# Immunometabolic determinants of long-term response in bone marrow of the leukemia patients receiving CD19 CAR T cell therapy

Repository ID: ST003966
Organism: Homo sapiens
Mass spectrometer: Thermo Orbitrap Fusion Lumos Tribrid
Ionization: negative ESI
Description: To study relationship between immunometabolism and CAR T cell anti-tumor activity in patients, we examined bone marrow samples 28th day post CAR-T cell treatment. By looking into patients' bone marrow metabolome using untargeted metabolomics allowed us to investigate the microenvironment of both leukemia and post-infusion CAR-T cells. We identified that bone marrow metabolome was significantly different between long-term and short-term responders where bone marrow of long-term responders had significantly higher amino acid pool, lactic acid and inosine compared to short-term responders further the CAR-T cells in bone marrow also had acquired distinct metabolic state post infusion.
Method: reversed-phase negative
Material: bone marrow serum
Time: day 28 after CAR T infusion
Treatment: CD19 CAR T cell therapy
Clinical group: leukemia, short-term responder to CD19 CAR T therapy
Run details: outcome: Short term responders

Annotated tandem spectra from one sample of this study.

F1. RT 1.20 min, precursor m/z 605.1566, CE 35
114.0555: 81 (C5H8NO2-)
126.0166: 54 (C3H5NNaO3-)
154.0479: 143 (C5H9NNaO3-)
207.0742: 37
211.0691: 33
223.0692: 55 (C8H12N2NaO4-)
225.0848: 315 (C8H14N2NaO4-)
237.0484: 35
269.0744: 98 (C9H14N2NaO6-)
291.0824: 39
313.0642: 999 (C10H14N2NaO8-)
Which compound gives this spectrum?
Composition C20H30N4NaO16-; not identified further. This ion alone may not settle the call. Confidence 0.94.

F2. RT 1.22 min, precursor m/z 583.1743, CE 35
88.0399: 74 (C3H6NO2-)
157.0975: 79 (C7H13N2O2-)
159.1131: 172 (C7H15N2O2-)
201.0872: 62 (C8H13N2O4-)
203.1027: 33
215.0663: 32
247.0925: 46 (C9H15N2O6-)
273.0716: 156 (C10H13N2O7-)
291.0821: 999 (C10H15N2O8-)
Annotation?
Composition C20H31N4O16-; not identified further. Likely class: Carboxylic acids and derivatives. Confidence 0.96.

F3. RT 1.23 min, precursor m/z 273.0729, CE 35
75.0083: 428 (C2H3O3-)
86.0243: 39
88.0398: 60 (C3H6NO2-)
94.9245: 44
100.0398: 40 (C4H6NO2-)
129.0664: 52 (C5H9N2O2-)
143.0818: 186 (C6H11N2O2-)
157.0974: 999 (C7H13N2O2-)
171.0767: 105 (C7H11N2O3-)
185.0923: 73 (C8H13N2O3- (loss of C2O4))
201.0872: 172 (C8H13N2O4- (loss of C2O3))
273.0716: 39 (precursor)
Best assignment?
Composition C10H13N2O7-; not identified further. Likely class: Carboxylic acids and derivatives. Confidence 0.99.

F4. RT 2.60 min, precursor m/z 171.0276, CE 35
44.9977: 126 (CHO2-)
57.0341: 498 (C3H5O-)
82.9616: 41
96.9406: 101
98.9562: 152
103.0395: 999 (C4H7O3- (loss of CHNaO2))
114.9510: 484
126.8804: 78
142.9459: 57
Best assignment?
Ion C5H8NaO5-, likely [M-H+HCOONa]- of C4H8O3; structure open. This ion alone may not settle the call. Confidence 0.90.

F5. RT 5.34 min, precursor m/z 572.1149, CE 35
78.9585: 86 (O3P-)
96.9690: 53 (H2O4P-)
111.0193: 88 (C4H3N2O2-)
134.0465: 999 (C5H4N5-)
192.9896: 48 (C5H6O6P-)
211.0002: 136 (C5H8O7P-)
323.0273: 38
328.0436: 53
572.1136: 67 (precursor)
What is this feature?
Ion C19H23N7O12P-, likely [M-H]- of C19H24N7O12P; structure open. Confidence 0.99.
Structure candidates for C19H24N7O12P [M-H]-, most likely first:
Nc1ncnc2c1ncn2C1OC(CO)C(OP(=O)(O)OCC2OC(n3ccc(=O)[nH]c3=O)C(O)C2O)C1O 48%
Uridylyladenosine, Nc1ncnc2c1ncn2C1OC(COP(=O)(O)OC2C(CO)OC(n3ccc(=O)[nH]c3=O)C2O)C(O)C1O 15%
Nc1ncnc2c1ncn2C1OC(CO)C(O)C1OP(=O)(O)OCC1OC(n2ccc(=O)[nH]c2=O)C(O)C1O 7%
Nc1ncnc2c1ncn2C1OC(COP(=O)(O)OC2C(O)C(CO)OC2n2ccc(O)nc2=O)C(O)C1O 5%
other 25%

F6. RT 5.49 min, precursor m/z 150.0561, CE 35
41.9981: 52 (CNO-)
107.0370: 999 (C6H5NO-•)
108.0448: 76 (C6H6NO- (loss of C2H2O))
150.0552: 321 (precursor)
Best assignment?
Composition C8H8NO2-; not identified further. Confidence 1.00.

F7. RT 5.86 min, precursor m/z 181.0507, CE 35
44.9977: 999 (CHO2-)
49.0035: 225
68.9953: 53
72.9926: 404 (C2HO3-)
74.0004: 41
92.9195: 195
92.9933: 390
107.0496: 88 (C7H7O- (loss of C2H2O3))
112.9850: 62
119.0496: 332 (C8H7O- (loss of CH2O3))
134.0366: 134 (C8H6O2-•)
135.0445: 414 (C8H7O2- (loss of CH2O2))
136.9829: 169
163.0393: 216 (C9H7O3- (loss of H2O))
181.0498: 112 (precursor)
Annotation?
Composition C9H9O4-; not identified further. Likely class: Phenylpropanoic acids. Confidence 1.00.

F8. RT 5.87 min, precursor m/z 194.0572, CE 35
40.0188: 88 (C2H2N-)
41.0029: 39
41.0140: 45
41.9981: 282 (CNO-)
50.0033: 32
57.0341: 45 (C3H5O-)
59.0134: 155 (C2H3O2-)
82.0293: 878 (C4H4NO-)
83.0245: 121 (C3H3N2O-)
99.0445: 88 (C5H7O2- (loss of C3HN3O))
124.0396: 999 (C6H6NO2- (loss of C2H2N2O))
151.0504: 73 (C7H7N2O2- (loss of HNCO))
Annotation?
Ion C8H8N3O3-, likely [M-H]- of C8H9N3O3; structure open. Confidence 0.91.

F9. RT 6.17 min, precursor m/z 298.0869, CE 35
61.9701: 219
63.9620: 186
77.9650: 91
79.9807: 201
106.0530: 62
106.0656: 92 (C7H8N-)
130.0529: 80
134.0603: 119 (C8H8NO-)
148.0760: 999 (C9H10NO-)
149.0713: 248 (C8H9N2O-)
173.0712: 261 (C10H9N2O-)
190.0976: 160 (C10H12N3O-)
213.0329: 134 (C8H9N2O3S- (loss of C4H7NO))
254.0593: 172 (C10H12N3O3S- (loss of C2H4O))
What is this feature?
Ion C12H16N3O4S-, likely [M-H]- of C12H17N3O4S; structure open. Confidence 0.97.

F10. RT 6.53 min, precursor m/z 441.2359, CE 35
87.0559: 83 (C3H7N2O-)
95.0245: 46 (C4H3N2O-)
96.0086: 140 (C4H2NO2-)
113.0350: 383 (C4H5N2O2-)
114.0190: 49 (C4H4NO3-)
114.0554: 999 (C5H8NO2-)
131.0455: 669 (C4H7N2O3-)
166.0865: 42 (C9H12NO2-)
211.1441: 39
213.1234: 39
441.2343: 85 (precursor)
Annotation?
Ion C20H33N4O7-, likely [M-H]- of C20H34N4O7; structure open. Confidence 0.99.
Structure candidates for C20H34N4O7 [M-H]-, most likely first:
CCC(C)C(NC(=O)C(N)CC(=O)O)C(=O)NC(C(=O)N1CCCC1C(=O)O)C(C)C (in silico) 5%
CC(C)CC(NC(=O)C(N)CC(=O)O)C(=O)NC(C(=O)N1CCCC1C(=O)O)C(C)C (in silico) 5%
other 90%

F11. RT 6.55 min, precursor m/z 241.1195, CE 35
57.0341: 45 (C3H5O-)
59.0134: 45 (C2H3O2-)
68.9953: 111
74.0244: 65 (C2H4NO2-)
78.9588: 42
84.0450: 92 (C4H6NO-)
92.9954: 94
101.0716: 108 (C4H9N2O-)
109.0401: 81 (C5H5N2O-)
116.9469: 82
116.9954: 78
127.0506: 361 (C5H7N2O2-)
128.0346: 112 (C5H6NO3-)
135.0620: 48
137.0016: 47
145.0611: 999 (C5H9N2O3- (loss of C6H8O))
150.9147: 69
157.0065: 49
189.8203: 43
204.8372: 51
Which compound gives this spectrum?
Ion C11H17N2O4-, likely [M-H]- of C11H18N2O4; structure open. Likely class: Carboxylic acids and derivatives. Confidence 0.94.
Structure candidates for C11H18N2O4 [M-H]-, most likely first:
CCC=CCC(=O)NC(CCC(N)=O)C(=O)O (in silico) 12%
other 88%

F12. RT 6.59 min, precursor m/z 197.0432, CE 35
44.9977: 146 (CHO2-)
84.9903: 31
85.0655: 32
94.9452: 150
96.9608: 261
97.9598: 50
112.9557: 531
113.9549: 82
114.9512: 41
129.0550: 999 (C6H9O3- (loss of CHNaO2))
140.9505: 144
162.8383: 47
Which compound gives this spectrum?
Composition C7H10NaO5-; not identified further. This ion alone may not settle the call. Confidence 0.97.

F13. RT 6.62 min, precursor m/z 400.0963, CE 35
57.0341: 45 (C3H5O-)
59.0134: 123 (C2H3O2-)
68.0250: 999
71.0134: 193 (C3H3O2-)
72.9926: 58 (C2HO3-)
75.0083: 326 (C2H3O3-)
85.0290: 206 (C4H5O2-)
87.0082: 92 (C3H3O3-)
95.0133: 39
99.0082: 59 (C4H3O3-)
110.0354: 104 (C4H4N3O-)
113.0238: 256 (C5H5O3-)
117.0187: 30
204.0569: 58
400.0948: 79 (precursor)
Annotation?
Ion C16H16F2N3O7-, likely [M-H]- of C16H17F2N3O7; structure open. Likely class: Organooxygen compounds. Confidence 0.91.
Structure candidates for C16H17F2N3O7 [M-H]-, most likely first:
O=C(O)C1OC(OC(Cn2cncn2)c2ccc(F)cc2F)C(O)C(O)C1O (in silico) 22%
other 78%

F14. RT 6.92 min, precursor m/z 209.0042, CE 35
44.9977: 380 (CHO2-)
50.9514: 92
62.9884: 87 (CFO2-)
68.9953: 218 (CF3-)
69.0061: 66
92.9952: 546 (C3F3-)
94.9934: 104
104.9951: 999 (C4F3-)
125.0012: 305 (C4HF4- (loss of CH2F2O2))
127.8697: 124
145.0077: 212 (C4H2F5- (loss of CHFO2))
Identity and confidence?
Composition C5H3F6O2-; not identified further. Confidence 0.98.

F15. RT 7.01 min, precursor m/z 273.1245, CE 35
59.0134: 34
87.0082: 53 (C3H3O3-)
92.9952: 55
122.0604: 91 (C7H8NO-)
123.0319: 155 (C6H5NO2-•)
124.0396: 31
134.0604: 193 (C8H8NO-)
136.0397: 303 (C7H6NO2-)
136.0760: 999 (C8H10NO-)
137.0473: 37
138.0553: 297 (C7H8NO2-)
213.0759: 32
255.1121: 43 (C15H15N2O2- (loss of H2O))
Best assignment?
Composition C15H17N2O3-; not identified further. Confidence 0.98.

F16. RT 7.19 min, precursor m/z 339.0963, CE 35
68.9953: 648 (CH2NaO2-)
96.9595: 148
102.9483: 325
112.9849: 999 (C2H2NaO4-)
214.9934: 155
239.0818: 229 (C14H11N2O2-)
254.1052: 193 (C15H14N2O2-•)
262.0713: 431 (C13H12NO5- (loss of C3H4NNa))
277.0945: 863 (C15H14N2NaO2- (loss of CH2O3))
292.7456: 153
306.2693: 166
321.0848: 263 (C16H14N2NaO4- (loss of H2O))
What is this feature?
Ion C16H16N2NaO5-, likely [M+Na-2H]- of C16H18N2O5; structure open. This ion alone may not settle the call. Confidence 0.90.

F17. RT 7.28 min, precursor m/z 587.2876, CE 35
120.0813: 999 (C8H10N-)
122.0605: 797 (C7H8NO-)
124.0762: 642 (C7H10NO-)
134.0970: 36
136.0762: 42 (C8H10NO-)
164.0710: 48 (C9H10NO2-)
239.1548: 42 (C16H19N2-)
241.1340: 253 (C15H17N2O-)
243.1496: 294 (C15H19N2O-)
245.1651: 41 (C15H21N2O-)
251.1547: 231 (C17H19N2-)
252.1622: 31
253.1339: 98 (C16H17N2O-)
253.1703: 345 (C17H21N2-)
255.1496: 161 (C16H19N2O-)
257.1653: 65 (C16H21N2O-)
285.1238: 42 (C16H17N2O3-)
287.1394: 153 (C16H19N2O3-)
289.1552: 127
341.1500: 130
374.2230: 126 (C26H30O2-•)
375.2308: 32
376.2385: 191 (C26H32O2-•)
418.2138: 56
420.2290: 165
543.2977: 156
587.2883: 101 (precursor)
Identity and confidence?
Ion C33H39N4O6-, likely [M-H]- of C33H40N4O6; structure open. Likely class: Tetrapyrroles and derivatives. Confidence 0.98.
Structure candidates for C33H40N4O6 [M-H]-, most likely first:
C=CC1=C(C)C(CC2=NC(=Cc3[nH]c(CC4NC(=O)C(C)=C4CC)c(C)c3CCC(=O)O)C(CCC(=O)O)=C2C)NC1=O 30%
C=CC1=C(C)C(=O)NC1Cc1[nH]c(Cc2[nH]c3c(c2C)C(=O)CC3=C2NC(C(=O)O)C(C)C2CCC(=O)O)c(CC)c1C 7%
other 63%

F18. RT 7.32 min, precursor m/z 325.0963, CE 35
71.0133: 39
80.9647: 999 (HO3S-)
Annotation?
Ion C12H21O8S-, likely [M-H]- of C12H22O8S; structure open. Likely class: Fatty Acyls. Confidence 1.00.
